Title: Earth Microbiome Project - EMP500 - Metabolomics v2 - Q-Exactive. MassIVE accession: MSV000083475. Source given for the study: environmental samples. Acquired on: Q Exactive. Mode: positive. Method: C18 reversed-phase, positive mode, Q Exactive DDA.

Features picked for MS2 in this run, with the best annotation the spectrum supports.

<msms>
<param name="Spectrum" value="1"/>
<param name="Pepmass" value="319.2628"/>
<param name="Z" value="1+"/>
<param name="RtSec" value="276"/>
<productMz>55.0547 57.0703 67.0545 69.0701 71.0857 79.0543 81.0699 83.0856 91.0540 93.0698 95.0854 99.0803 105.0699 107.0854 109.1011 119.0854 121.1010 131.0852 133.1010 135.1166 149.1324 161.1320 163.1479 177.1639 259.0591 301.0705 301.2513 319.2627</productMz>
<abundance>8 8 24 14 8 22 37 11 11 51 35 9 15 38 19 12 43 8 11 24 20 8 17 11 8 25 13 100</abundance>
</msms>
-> Ion formula C21H35O2+; adduct and structure open.
Fragment ions: m/z 55.0547 C4H7+; m/z 57.0703 C4H9+; m/z 67.0545 C5H7+; m/z 69.0701 C5H9+; m/z 71.0857 C5H11+; m/z 79.0543 C6H7+; m/z 81.0699 C6H9+; m/z 83.0856 C6H11+; m/z 91.0540 C7H7+; m/z 93.0698 C7H9+; m/z 95.0854 C7H11+; m/z 99.0803 C6H11O+; m/z 105.0699 C8H9+; m/z 107.0854 C8H11+; m/z 109.1011 C8H13+; m/z 119.0854 C9H11+; m/z 149.1324 C11H17+; m/z 163.1479 C12H19+; m/z 177.1639 C13H21+; m/z 319.2627 precursor

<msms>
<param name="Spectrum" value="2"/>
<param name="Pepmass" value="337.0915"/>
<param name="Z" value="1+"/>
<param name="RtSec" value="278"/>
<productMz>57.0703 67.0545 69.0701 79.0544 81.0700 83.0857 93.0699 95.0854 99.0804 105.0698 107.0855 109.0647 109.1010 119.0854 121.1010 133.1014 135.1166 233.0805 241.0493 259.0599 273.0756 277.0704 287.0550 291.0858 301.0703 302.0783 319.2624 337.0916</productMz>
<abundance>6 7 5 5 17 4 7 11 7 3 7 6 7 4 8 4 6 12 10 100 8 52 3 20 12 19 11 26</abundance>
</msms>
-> Ion formula C16H17O8+; adduct and structure open.
Fragment ions: m/z 57.0703 C4H9+; m/z 67.0545 C5H7+; m/z 69.0701 C5H9+; m/z 79.0544 C6H7+; m/z 81.0700 C6H9+; m/z 93.0699 C7H9+; m/z 95.0854 C7H11+; m/z 99.0804 C6H11O+; m/z 107.0855 C8H11+; m/z 109.0647 C7H9O+; m/z 109.1010 C8H13+; m/z 233.0805 C13H13O4+; m/z 241.0493 C14H9O4+ loss of C2H8O4; m/z 259.0599 C14H11O5+ loss of C2H6O3; m/z 273.0756 C15H13O5+ loss of CH2O2 + H2O; m/z 277.0704 C14H13O6+ loss of C2H4O2; m/z 291.0858 C15H15O6+ loss of CH2O2; m/z 301.0703 C16H13O6+ loss of 2 H2O; m/z 302.0783 C16H14O6+•; m/z 337.0916 precursor

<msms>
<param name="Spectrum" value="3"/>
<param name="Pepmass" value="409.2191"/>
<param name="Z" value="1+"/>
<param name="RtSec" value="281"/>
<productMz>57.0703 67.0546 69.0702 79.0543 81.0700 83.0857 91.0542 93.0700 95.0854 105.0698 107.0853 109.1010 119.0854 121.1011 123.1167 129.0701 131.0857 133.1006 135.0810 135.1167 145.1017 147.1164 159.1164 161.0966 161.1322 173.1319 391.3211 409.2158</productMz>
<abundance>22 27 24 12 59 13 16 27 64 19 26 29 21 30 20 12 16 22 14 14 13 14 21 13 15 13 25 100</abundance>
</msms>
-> Ion formula probably C20H34NaO7+. Another ion of the same compound would help confirm this.
Fragment ions: m/z 57.0703 C4H9+; m/z 67.0546 C5H7+; m/z 69.0702 C5H9+; m/z 79.0543 C6H7+; m/z 81.0700 C6H9+; m/z 83.0857 C6H11+; m/z 91.0542 C7H7+; m/z 93.0700 C7H9+; m/z 95.0854 C7H11+; m/z 105.0698 C8H9+; m/z 107.0853 C8H11+; m/z 109.1010 C8H13+; m/z 119.0854 C9H11+; m/z 129.0701 C10H9+; m/z 135.0810 C9H11O+; m/z 159.1164 C12H15+; m/z 161.0966 C11H13O+; m/z 173.1319 C13H17+; m/z 409.2158 precursor

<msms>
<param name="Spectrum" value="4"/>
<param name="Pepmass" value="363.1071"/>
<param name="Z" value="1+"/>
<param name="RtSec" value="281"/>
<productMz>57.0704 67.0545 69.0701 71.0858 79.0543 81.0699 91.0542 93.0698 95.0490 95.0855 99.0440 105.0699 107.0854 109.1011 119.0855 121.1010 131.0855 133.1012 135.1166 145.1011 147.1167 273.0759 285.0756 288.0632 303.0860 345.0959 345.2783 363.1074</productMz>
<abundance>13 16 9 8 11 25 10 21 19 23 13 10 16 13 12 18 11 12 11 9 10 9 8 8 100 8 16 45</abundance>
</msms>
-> Ion formula probably C18H19O8+.
Fragment ions: m/z 57.0704 C4H9+; m/z 67.0545 C5H7+; m/z 69.0701 C5H9+; m/z 71.0858 C5H11+; m/z 79.0543 C6H7+; m/z 81.0699 C6H9+; m/z 91.0542 C7H7+; m/z 93.0698 C7H9+; m/z 95.0490 C6H7O+; m/z 95.0855 C7H11+; m/z 99.0440 C5H7O2+; m/z 105.0699 C8H9+; m/z 107.0854 C8H11+; m/z 109.1011 C8H13+; m/z 119.0855 C9H11+; m/z 273.0759 C15H13O5+ loss of C3H6O3; m/z 285.0756 C16H13O5+ loss of C2H6O3; m/z 303.0860 C16H15O6+ loss of C2H4O2; m/z 345.0959 C18H17O7+ loss of H2O; m/z 363.1074 precursor

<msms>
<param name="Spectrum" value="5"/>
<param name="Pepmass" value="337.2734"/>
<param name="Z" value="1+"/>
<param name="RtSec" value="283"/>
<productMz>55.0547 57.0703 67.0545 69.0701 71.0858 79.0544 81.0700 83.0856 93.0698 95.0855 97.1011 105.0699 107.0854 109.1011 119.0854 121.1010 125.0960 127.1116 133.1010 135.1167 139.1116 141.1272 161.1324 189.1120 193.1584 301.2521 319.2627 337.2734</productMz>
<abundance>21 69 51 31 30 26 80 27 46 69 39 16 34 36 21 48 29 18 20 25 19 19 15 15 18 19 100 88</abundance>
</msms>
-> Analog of FA 18:3;O; mass difference +42.0470, +C3H6. So [M+H]+ of C21H36O3. Probably C3H6 more (longer chain); the site is not known. Treat the relationship as a lead only.
Fragment ions: m/z 55.0547 C4H7+; m/z 57.0703 C4H9+; m/z 67.0545 C5H7+; m/z 69.0701 C5H9+; m/z 71.0858 C5H11+; m/z 79.0544 C6H7+; m/z 81.0700 C6H9+; m/z 83.0856 C6H11+; m/z 93.0698 C7H9+; m/z 95.0855 C7H11+; m/z 97.1011 C7H13+; m/z 105.0699 C8H9+; m/z 107.0854 C8H11+; m/z 109.1011 C8H13+; m/z 119.0854 C9H11+; m/z 125.0960 C8H13O+; m/z 139.1116 C9H15O+; m/z 141.1272 C9H17O+; m/z 193.1584 C13H21O+; m/z 319.2627 C21H35O2+ loss of H2O; m/z 337.2734 precursor
